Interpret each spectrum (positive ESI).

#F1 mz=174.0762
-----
82.0289	0.02
83.0493	0.03
86.0602	0.05 C4H8NO+ (C3H4O3 lost)
88.0758	0.03
96.0444	0.09 C5H6NO+ (C2H6O3 lost)
100.0393	0.43 C4H6NO2+ (C3H6O2 lost)
111.0441	0.03
114.0551	0.14 C5H8NO2+ (C2H4O2 lost)
118.0498	0.05 C4H8NO3+ (C3H4O lost)
128.0706	0.10 C6H10NO2+ (CH2O2 lost)
132.0656	1.00 C5H10NO3+ (C2H2O lost)
142.0499	0.35 C6H8NO3+ (CH4O lost)
156.0656	0.07 C7H10NO3+ (H2O lost)
174.0761	0.12 precursor
-----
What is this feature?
C7H12NO4+; most likely C7H11NO4 as [M+H]+. No structure assigned. Confidence 0.91. Elutes at 1.4 min.

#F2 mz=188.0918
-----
83.0493	0.10 C5H7O+
84.0445	0.19 C4H6NO+
86.0601	0.12 C4H8NO+
96.0444	0.09 C5H6NO+ (C3H8O3 lost)
98.0600	0.05 C5H8NO+ (C3H6O3 lost)
110.0600	0.09 C6H8NO+ (C2H6O3 lost)
111.0440	0.34 C6H7O2+ (C2H7NO2 lost)
114.0549	0.21 C5H8NO2+ (C3H6O2 lost)
126.0549	0.15 C6H8NO2+ (C2H6O2 lost)
128.0705	1.00 C6H10NO2+ (C2H4O2 lost)
146.0811	0.35 C6H12NO3+ (C2H2O lost)
156.0655	0.18 C7H10NO3+ (CH4O lost)
170.0811	0.22 C8H12NO3+ (H2O lost)
188.0921	0.10 precursor
-----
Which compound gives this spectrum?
Ion formula C8H14NO4+; adduct and structure open. Confidence 1.00. Elutes at 1.4 min.

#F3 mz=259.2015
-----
83.0493	0.02
84.0808	0.04
101.0599	0.07 C5H9O2+
111.0440	0.08 C6H7O2+
112.0757	1.00 C6H10NO+
129.0547	0.10 C6H9O3+
130.0864	0.07 C6H12NO2+
137.0598	0.02
147.0652	0.09
172.1334	0.05 C9H18NO2+ (C4H9NO lost)
189.1597	0.03
200.1277	0.04 C10H18NO3+ (C3H9N lost)
241.1192	0.02
259.2014	0.92 precursor
-----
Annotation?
Tentative composition C13H27N2O3+. Confidence 0.84. Elutes at 1.5 min.

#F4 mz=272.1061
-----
109.0761	0.17 C6H9N2+
122.0713	0.05 C6H8N3+
135.0441	0.05 C8H7O2+
141.0479	0.07 C6H9N2S+
142.0561	0.10
170.0747	0.16 C7H12N3S+
181.0429	0.12 C8H9N2OS+ (C3H9NO2 lost)
182.0925	0.12 C8H12N3O2+ (C3H6OS lost)
192.0768	0.07 C9H10N3O2+ (C2H8OS lost)
212.0851	0.11 C9H14N3OS+ (C2H4O2 lost)
213.0693	0.25 C9H13N2O2S+ (C2H5NO lost)
230.0959	0.39 C9H16N3O2S+ (C2H2O lost)
240.0810	0.06 C10H14N3O2S+ (CH4O lost)
272.1066	1.00 precursor
-----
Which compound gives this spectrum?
C11H18N3O3S+; most likely C11H17N3O3S as [M+H]+. No structure assigned. Likely class: Carboxylic acids and derivatives. Confidence 0.99. Elutes at 1.5 min.
Ranked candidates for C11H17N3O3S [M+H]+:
- COC(=O)C(Cc1c(SC)ncn1C)NC(C)=O (in silico): 11%
- something else: 89%

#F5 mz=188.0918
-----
83.0493	0.12 C5H7O+
84.0445	0.29 C4H6NO+
86.0601	0.16 C4H8NO+
96.0444	0.10 C5H6NO+ (C3H8O3 lost)
110.0601	0.09 C6H8NO+ (C2H6O3 lost)
111.0441	0.28 C6H7O2+ (C2H7NO2 lost)
114.0550	0.30 C5H8NO2+ (C3H6O2 lost)
126.0550	0.21 C6H8NO2+ (C2H6O2 lost)
128.0706	1.00 C6H10NO2+ (C2H4O2 lost)
129.0547	0.06 C6H9O3+ (C2H5NO lost)
146.0812	0.52 C6H12NO3+ (C2H2O lost)
156.0655	0.27 C7H10NO3+ (CH4O lost)
170.0812	0.18 C8H12NO3+ (H2O lost)
188.0926	0.16 precursor
-----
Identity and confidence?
Ion formula C8H14NO4+; adduct and structure open. Likely class: Organooxygen compounds. May be an in-source fragment. Confidence 1.00. Elutes at 1.6 min.

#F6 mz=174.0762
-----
82.0290	0.03
85.0285	0.03
86.0601	0.10 C4H8NO+ (C3H4O3 lost)
88.0758	0.06 C4H10NO+ (C3H2O3 lost)
96.0444	0.15 C5H6NO+ (C2H6O3 lost)
98.0601	0.03
100.0393	0.30 C4H6NO2+ (C3H6O2 lost)
114.0550	0.19 C5H8NO2+ (C2H4O2 lost)
117.0546	0.08 C5H9O3+ (C2H3NO lost)
128.0706	0.62 C6H10NO2+ (CH2O2 lost)
132.0656	1.00 C5H10NO3+ (C2H2O lost)
142.0499	0.28 C6H8NO3+ (CH4O lost)
156.0656	0.20 C7H10NO3+ (H2O lost)
174.0766	0.14 precursor
-----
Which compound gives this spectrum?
C7H12NO4+; most likely C7H11NO4 as [M+H]+. No structure assigned. Likely class: Carboxylic acids and derivatives. Confidence 0.99. Elutes at 1.6 min.

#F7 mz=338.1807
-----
84.0447	0.16 C4H6NO+
87.0443	0.10 C4H7O2+
88.0757	0.15 C4H10NO+
98.0602	0.19 C5H8NO+
101.0596	0.11 C5H9O2+
116.0706	0.13 C5H10NO2+
130.0864	0.34 C6H12NO2+
142.0864	0.14 C7H12NO2+
144.1022	0.22 C7H14NO2+
146.0814	0.30 C6H12NO3+
160.0970	0.66 C7H14NO3+
288.1436	0.18 C13H22NO6+ (CH6O2 lost)
306.1545	1.00 C13H24NO7+ (CH4O lost)
321.1079	0.11
-----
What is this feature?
C14H28NO8+; most likely C14H27NO8 as [M+H]+. No structure assigned. Likely class: Organooxygen compounds. Confidence 0.97. Elutes at 1.6 min.

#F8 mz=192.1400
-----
87.0443	0.01
100.0756	0.01 C5H10NO+ (C7H8 lost)
105.0698	0.02 C8H9+ (C4H9NO lost)
119.0492	0.25 C8H7O+ (C4H11N lost)
119.9939	0.03
133.0648	0.05 C9H9O+ (C3H9N lost)
146.0597	0.02
146.0965	0.01 C10H12N+ (C2H6O lost)
160.0870	0.07
164.1065	0.01
174.0914	0.02
174.1271	0.02 C12H16N+ (H2O lost)
174.9522	0.02
192.1383	1.00 precursor
-----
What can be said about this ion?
Ion formula C12H18NO+; adduct and structure open. Likely class: Benzene and substituted derivatives. Confidence 0.92. Elutes at 1.6 min.

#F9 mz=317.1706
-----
140.0161	0.04
156.0660	0.07 C7H10NO3+
186.1000	0.12
197.0923	0.10 C9H13N2O3+
199.1075	0.05 C9H15N2O3+
200.0373	0.04
226.1314	0.08 C11H18N2O3+•
241.1543	0.04 C12H21N2O3+ (C2H4O3 lost)
252.1099	0.05 C12H16N2O4+•
257.0594	0.04
258.1577	0.09
270.1206	0.12 C12H18N2O5+•
302.1456	0.04
317.1722	1.00 precursor
-----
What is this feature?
C14H25N2O6+; most likely C14H24N2O6 as [M+H]+. No structure assigned. Confidence 0.95. Elutes at 1.6 min.

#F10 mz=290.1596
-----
85.0286	1.00 C4H5O2+
99.0440	0.09 C5H7O2+
101.0600	0.19 C5H9O2+
111.0442	0.66 C6H7O2+
115.0755	0.11 C6H11O2+
129.0547	0.41 C6H9O3+
135.0442	0.29 C8H7O2+
138.0548	0.10 C7H8NO2+
143.0705	0.24 C7H11O3+
147.0654	0.22 C6H11O4+
161.0810	0.44 C7H13O4+
213.0759	0.32 C10H13O5+ (C3H11NO lost)
231.0872	0.22 C10H15O6+ (C3H9N lost)
272.1103	0.12
-----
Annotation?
acylcarnitine; CAR 6:1;O2; C13H23NO6; [M+H]+. Elutes at 1.6 min.

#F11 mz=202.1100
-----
75.0443	0.54 C3H7O2+
84.0445	1.00 C4H6NO+
97.0649	0.21 C6H9O+
98.0601	0.18 C5H8NO+
99.0441	0.42 C5H7O2+
100.0758	0.17 C5H10NO+
110.0601	0.27 C6H8NO+ (C3H8O3 lost)
124.0757	0.17 C7H10NO+ (C2H6O3 lost)
125.0598	0.27 C7H9O2+ (C2H7NO2 lost)
126.0550	0.43 C6H8NO2+ (C3H8O2 lost)
128.0707	0.20 C6H10NO2+ (C3H6O2 lost)
142.0864	0.58 C7H12NO2+ (C2H4O2 lost)
152.0706	0.24 C8H10NO2+ (CH6O2 lost)
202.1073	0.58 precursor
-----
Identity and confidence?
Ion formula C9H16NO4+; adduct and structure open. Confidence 0.91. Elutes at 1.6 min.

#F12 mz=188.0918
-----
83.0493	0.49 C5H7O+
84.0445	0.81 C4H6NO+
86.0602	0.18 C4H8NO+
110.0601	0.27 C6H8NO+ (C2H6O3 lost)
111.0441	0.75 C6H7O2+ (C2H7NO2 lost)
114.0549	0.26 C5H8NO2+ (C3H6O2 lost)
126.0550	0.47 C6H8NO2+ (C2H6O2 lost)
128.0706	1.00 C6H10NO2+ (C2H4O2 lost)
129.0547	0.28 C6H9O3+ (C2H5NO lost)
146.0812	0.22 C6H12NO3+ (C2H2O lost)
156.0653	0.18 C7H10NO3+ (CH4O lost)
156.1133	0.28
170.0813	0.54 C8H12NO3+ (H2O lost)
188.0920	0.32 precursor
-----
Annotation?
Ion formula C8H14NO4+; adduct and structure open. Likely class: Organooxygen compounds. Confidence 1.00. Elutes at 1.7 min.

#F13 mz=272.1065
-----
109.0761	0.16 C6H9N2+
128.1435	0.07 C8H18N+
135.0441	0.20 C8H7O2+
141.0483	0.09 C6H9N2S+
142.0565	0.08
170.0744	0.14 C7H12N3S+
181.0422	0.09 C8H9N2OS+ (C3H9NO2 lost)
182.0932	0.14 C8H12N3O2+ (C3H6OS lost)
192.0768	0.07 C9H10N3O2+ (C2H8OS lost)
195.0648	0.06 C8H9N3O3+•
212.0854	0.12 C9H14N3OS+ (C2H4O2 lost)
213.0693	0.24 C9H13N2O2S+ (C2H5NO lost)
230.0962	0.38 C9H16N3O2S+ (C2H2O lost)
272.1066	1.00 precursor
-----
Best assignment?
C11H18N3O3S+; most likely C11H17N3O3S as [M+H]+. No structure assigned. Likely class: Carboxylic acids and derivatives. Confidence 0.95. Elutes at 1.7 min.
Ranked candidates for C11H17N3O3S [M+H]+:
- COC(=O)C(Cc1c(SC)ncn1C)NC(C)=O (in silico): 11%
- something else: 89%

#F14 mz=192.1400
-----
87.0439	0.01
100.0756	0.01 C5H10NO+ (C7H8 lost)
105.0481	0.01
105.0699	0.03 C8H9+ (C4H9NO lost)
119.0492	0.22 C8H7O+ (C4H11N lost)
119.9936	0.01
133.0648	0.10 C9H9O+ (C3H9N lost)
146.0602	0.01
146.0963	0.01 C10H12N+ (C2H6O lost)
164.1068	0.01 C10H14NO+ (C2H4 lost)
174.0910	0.02
174.1266	0.01
174.9524	0.02
192.1383	1.00 precursor
-----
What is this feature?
Ion formula C12H18NO+; adduct and structure open. Likely class: Benzene and substituted derivatives. Confidence 0.92. Elutes at 1.7 min.

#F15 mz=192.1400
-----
87.0440	0.01
88.0216	0.01
99.0439	0.01
100.0758	0.01 C5H10NO+ (C7H8 lost)
105.0483	0.01
105.0700	0.03 C8H9+ (C4H9NO lost)
119.0493	0.18 C8H7O+ (C4H11N lost)
119.9935	0.01
133.0649	0.12 C9H9O+ (C3H9N lost)
146.0600	0.01
174.0916	0.02
174.1273	0.01 C12H16N+ (H2O lost)
174.9526	0.01
192.1384	1.00 precursor
-----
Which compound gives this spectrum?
Ion formula C12H18NO+; adduct and structure open. Confidence 0.92. Elutes at 1.8 min.

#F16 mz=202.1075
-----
83.0494	0.34 C5H7O+
84.0446	1.00 C4H6NO+
98.0601	0.60 C5H8NO+
99.0442	0.44 C5H7O2+
110.0601	0.36 C6H8NO+ (C3H8O3 lost)
111.0441	0.42 C6H7O2+ (C3H9NO2 lost)
124.0758	0.21 C7H10NO+ (C2H6O3 lost)
125.0599	0.32 C7H9O2+ (C2H7NO2 lost)
126.0551	0.88 C6H8NO2+ (C3H8O2 lost)
128.0707	0.36 C6H10NO2+ (C3H6O2 lost)
140.0707	0.69 C7H10NO2+ (C2H6O2 lost)
142.0864	0.62 C7H12NO2+ (C2H4O2 lost)
184.0969	0.19 C9H14NO3+ (H2O lost)
202.1072	0.36 precursor
-----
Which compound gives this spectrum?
Ion formula C9H16NO4+; adduct and structure open. Confidence 1.00. Elutes at 1.9 min.

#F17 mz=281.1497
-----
122.0714	0.04
123.0793	0.11
127.0392	0.03 C6H7O3+
136.0760	0.02 C8H10NO+
150.0553	0.01 C8H8NO2+
154.0502	0.02 C7H8NO3+
165.0775	0.02
192.0659	0.01 C10H10NO3+ (C4H11NO lost)
245.1288	0.23 C14H17N2O2+ (2 H2O lost)
263.1034	0.03
263.1392	0.25 C14H19N2O3+ (H2O lost)
264.0870	0.02
264.1258	0.01
281.1507	1.00 precursor
-----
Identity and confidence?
Ion formula C14H21N2O4+; adduct and structure open. Confidence 1.00. Elutes at 1.9 min.

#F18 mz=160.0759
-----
86.0601	0.02
90.9479	0.04
100.0394	0.02
100.0758	0.03
101.0596	0.02
113.9639	0.10
115.0539	0.03 C9H7+ (CH3NO lost)
118.0652	0.06 C8H8N+ (C2H2O lost)
128.0709	0.02
131.9746	0.05
132.0446	0.10 C8H6NO+ (C2H4 lost)
132.0809	0.25 C9H10N+ (CO lost)
142.0654	0.07 C10H8N+ (H2O lost)
160.0759	1.00 precursor
-----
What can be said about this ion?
Ion formula C10H10NO+; adduct and structure open. Confidence 1.00. Elutes at 1.9 min.

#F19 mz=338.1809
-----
84.0445	0.15 C4H6NO+
87.0443	0.20 C4H7O2+
88.0759	0.10 C4H10NO+
94.0653	0.08 C6H8N+
98.0601	0.20 C5H8NO+
111.0441	0.10 C6H7O2+
128.0707	0.10 C6H10NO2+
130.0864	0.64 C6H12NO2+
142.0862	0.11 C7H12NO2+
144.1021	0.08 C7H14NO2+
146.0812	0.27 C6H12NO3+
160.0970	0.18 C7H14NO3+
288.1443	0.23 C13H22NO6+ (CH6O2 lost)
306.1545	1.00 C13H24NO7+ (CH4O lost)
-----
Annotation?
C14H28NO8+; most likely C14H27NO8 as [M+H]+. No structure assigned. Likely class: Organooxygen compounds. Confidence 0.99. Elutes at 1.9 min.

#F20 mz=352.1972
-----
85.0286	0.12 C4H5O2+
88.0758	0.38 C4H10NO+
98.0600	0.27 C5H8NO+
112.0758	0.42 C6H10NO+
114.0917	0.13 C6H12NO+
118.0863	0.85 C5H12NO2+
132.1022	0.18 C6H14NO2+
142.0865	0.29 C7H12NO2+
144.1018	0.20 C7H14NO2+
160.0970	0.46 C7H14NO3+
174.1127	1.00 C8H16NO3+
320.1705	0.55 C14H26NO7+ (CH4O lost)
334.1329	0.14
335.1216	0.24
-----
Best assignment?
C15H30NO8+; most likely C15H29NO8 as [M+H]+. No structure assigned. Likely class: Organooxygen compounds. Confidence 0.97. Elutes at 2.0 min.

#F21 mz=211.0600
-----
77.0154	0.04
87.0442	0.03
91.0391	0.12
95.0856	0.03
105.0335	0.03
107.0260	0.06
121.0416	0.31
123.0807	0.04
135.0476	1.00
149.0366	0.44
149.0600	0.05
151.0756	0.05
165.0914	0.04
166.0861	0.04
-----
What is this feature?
Unknown. Elutes at 2.0 min.

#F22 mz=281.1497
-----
122.0715	0.03
123.0793	0.09
127.0392	0.01
136.0760	0.02 C8H10NO+
150.0552	0.01 C8H8NO2+
154.0504	0.01
165.0773	0.01
221.1289	0.01
235.1078	0.01
245.1288	0.27 C14H17N2O2+ (2 H2O lost)
263.1040	0.02
263.1392	0.23 C14H19N2O3+ (H2O lost)
264.1234	0.01 C14H18NO4+ (NH3 lost)
281.1504	1.00 precursor
-----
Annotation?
Ion formula C14H21N2O4+; adduct and structure open. Confidence 1.00. Elutes at 2.0 min.

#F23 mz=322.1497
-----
81.0338	0.02
84.0446	0.04 C4H6NO+
96.0445	0.04
97.0286	0.02
98.0602	0.06 C5H8NO+
109.0287	0.02
126.0552	0.17 C6H8NO2+
127.0392	0.02
138.0551	1.00 C7H8NO2+
144.0657	0.19 C6H10NO3+
168.0657	0.24 C8H10NO3+
186.0764	0.20 C8H12NO4+
290.1235	0.09 C12H20NO7+ (CH4O lost)
290.1594	0.02
-----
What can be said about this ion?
C13H24NO8+; most likely C13H23NO8 as [M+H]+. No structure assigned. Confidence 0.99. Elutes at 2.0 min.
Ranked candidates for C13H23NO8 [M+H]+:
- COC(=O)C(C)OC1C(O)C(CO)OC(OC)C1NC(C)=O: 30%
- CC(=O)NC1C(OCCCCC(=O)O)OC(CO)C(O)C1O: 3%
- something else: 67%

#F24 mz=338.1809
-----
84.0446	0.17 C4H6NO+
85.0286	0.11 C4H5O2+
87.0443	0.30 C4H7O2+
88.0759	0.11 C4H10NO+
98.0602	0.23 C5H8NO+
104.0706	0.13 C4H10NO2+
128.0707	0.14 C6H10NO2+
130.0864	0.78 C6H12NO2+
142.0864	0.13 C7H12NO2+
146.0813	0.78 C6H12NO3+
160.0971	0.31 C7H14NO3+
204.1232	0.12 C9H18NO4+
288.1441	0.19 C13H22NO6+ (CH6O2 lost)
306.1547	1.00 C13H24NO7+ (CH4O lost)
-----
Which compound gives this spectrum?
C14H28NO8+; most likely C14H27NO8 as [M+H]+. No structure assigned. Likely class: Organooxygen compounds. Confidence 0.99. Elutes at 2.0 min.

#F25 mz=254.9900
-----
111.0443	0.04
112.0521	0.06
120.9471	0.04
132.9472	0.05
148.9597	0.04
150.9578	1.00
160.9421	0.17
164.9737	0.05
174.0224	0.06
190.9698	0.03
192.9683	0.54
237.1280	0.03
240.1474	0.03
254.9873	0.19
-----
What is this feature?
Unassigned. Elutes at 2.0 min.

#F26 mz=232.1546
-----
84.0446	0.05 C4H6NO+
85.0286	1.00 C4H5O2+
98.0602	0.19 C5H8NO+
99.0442	0.35 C5H7O2+
111.0442	0.05 C6H7O2+
112.0758	0.03
113.0598	0.03
126.0551	0.07 C6H8NO2+
128.0707	0.03
138.0552	0.03
140.0707	0.27
173.0811	0.24 C8H13O4+ (C3H9N lost)
196.0969	0.03
232.1551	0.43 precursor
-----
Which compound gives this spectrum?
Lipid: CAR 4:0 (C11H21NO4, [M+H]+). Elutes at 2.0 min.

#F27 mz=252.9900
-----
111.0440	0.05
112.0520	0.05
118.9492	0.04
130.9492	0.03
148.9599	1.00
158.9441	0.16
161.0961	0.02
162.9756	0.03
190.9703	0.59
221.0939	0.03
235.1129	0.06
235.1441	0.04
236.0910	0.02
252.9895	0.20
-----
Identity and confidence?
Unassigned. Elutes at 2.1 min.

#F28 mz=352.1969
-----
84.0447	0.10 C4H6NO+
88.0759	0.21 C4H10NO+
98.0601	0.28 C5H8NO+
112.0758	0.23 C6H10NO+
116.0709	0.08 C5H10NO2+
118.0864	1.00 C5H12NO2+
125.0712	0.11
132.1021	0.14 C6H14NO2+
142.0864	0.18 C7H12NO2+
160.0970	0.32 C7H14NO3+
174.1128	0.38 C8H16NO3+
320.1701	0.21 C14H26NO7+ (CH4O lost)
334.1360	0.10
335.1229	0.09
-----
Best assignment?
C15H30NO8+; most likely C15H29NO8 as [M+H]+. No structure assigned. Confidence 0.97. Elutes at 2.1 min.

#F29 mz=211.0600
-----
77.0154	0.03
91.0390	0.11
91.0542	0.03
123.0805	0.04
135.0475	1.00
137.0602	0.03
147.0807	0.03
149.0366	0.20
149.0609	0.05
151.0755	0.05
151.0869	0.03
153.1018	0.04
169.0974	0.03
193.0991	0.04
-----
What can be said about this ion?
Unknown. Elutes at 2.1 min.

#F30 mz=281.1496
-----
123.0797	0.01
124.0759	0.01
136.0758	0.01 C8H10NO+
150.0550	0.02 C8H8NO2+
219.1495	0.01
221.1299	0.01
235.1072	0.01
235.1443	0.01
245.1288	0.28 C14H17N2O2+ (2 H2O lost)
263.1045	0.02
263.1390	0.22 C14H19N2O3+ (H2O lost)
264.0854	0.01
264.1202	0.01
281.1501	1.00 precursor
-----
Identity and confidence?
Ion formula C14H21N2O4+; adduct and structure open. Confidence 0.99. Elutes at 2.1 min.
Ranked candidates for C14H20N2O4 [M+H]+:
- NCCCC(NC(Cc1ccccc1)C(=O)O)C(=O)O: 16%
- 2,5-bis(propylamino)terephthalic acid, CCCNc1cc(C(=O)O)c(NCCC)cc1C(=O)O: 9%
- something else: 75%

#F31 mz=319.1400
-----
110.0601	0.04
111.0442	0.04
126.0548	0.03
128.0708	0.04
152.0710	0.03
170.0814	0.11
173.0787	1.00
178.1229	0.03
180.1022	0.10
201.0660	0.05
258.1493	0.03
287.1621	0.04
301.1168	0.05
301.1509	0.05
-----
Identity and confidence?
No confident match or formula. Elutes at 2.1 min.

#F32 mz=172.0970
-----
83.0493	0.04 C5H7O+ (C3H7NO2 lost)
85.0649	0.12 C5H9O+ (C3H5NO2 lost)
95.0492	0.08 C6H7O+ (C2H7NO2 lost)
96.0444	0.71 C5H6NO+ (C3H8O2 lost)
98.0601	0.07 C5H8NO+ (C3H6O2 lost)
102.0550	0.03
110.0602	0.09 C6H8NO+ (C2H6O2 lost)
112.0758	0.20 C6H10NO+ (C2H4O2 lost)
113.0598	0.57 C6H9O2+ (C2H5NO lost)
130.0863	0.06 C6H12NO2+ (C2H2O lost)
131.0704	0.04 C6H11O3+ (C2H3N lost)
148.9771	0.06
154.0863	0.28 C8H12NO2+ (H2O lost)
172.0970	1.00 precursor
-----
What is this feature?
Ion formula C8H14NO3+; adduct and structure open. Confidence 0.99. Elutes at 2.1 min.

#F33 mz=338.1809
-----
85.0286	0.08 C4H5O2+
87.0442	0.33 C4H7O2+
88.0759	0.07 C4H10NO+
94.0652	0.06 C6H8N+
98.0601	0.19 C5H8NO+
128.0706	0.11 C6H10NO2+
130.0864	0.84 C6H12NO2+
142.0863	0.10 C7H12NO2+
146.0813	0.63 C6H12NO3+
160.0970	0.13 C7H14NO3+
172.0969	0.08 C8H14NO3+
204.1229	0.10 C9H18NO4+
288.1442	0.19 C13H22NO6+ (CH6O2 lost)
306.1546	1.00 C13H24NO7+ (CH4O lost)
-----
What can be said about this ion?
Ion formula C14H28NO8+; adduct and structure open. Confidence 1.00. Elutes at 2.1 min.

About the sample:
Source given for the study: environmental samples
Instrument: Q Exactive
Study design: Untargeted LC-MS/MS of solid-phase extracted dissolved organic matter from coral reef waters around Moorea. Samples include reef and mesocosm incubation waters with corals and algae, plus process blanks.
Setting: coral reef, Moorea
Extract: solid-phase extraction (PPL)
Material: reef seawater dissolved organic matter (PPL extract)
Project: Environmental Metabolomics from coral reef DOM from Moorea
